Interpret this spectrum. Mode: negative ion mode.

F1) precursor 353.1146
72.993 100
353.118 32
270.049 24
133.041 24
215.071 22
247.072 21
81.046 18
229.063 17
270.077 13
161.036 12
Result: Ion C19H17N2O5-, likely [M-H]- of C19H18N2O5; structure open. Estimated probability 0.91. Energy setting: 27.5.
Fragment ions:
72.993: C2HO3-
81.046: C4H5N2-
133.041: C7H5N2O-
161.036: C8H5N2O2-
215.071: C13H11O3-
229.063: C12H9N2O3-
270.077: C15H12NO4- (C4H5NO lost)
353.118: precursor

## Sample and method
Source given for the study: Scutellaria barbata
Acquired on: Q Exactive
Study: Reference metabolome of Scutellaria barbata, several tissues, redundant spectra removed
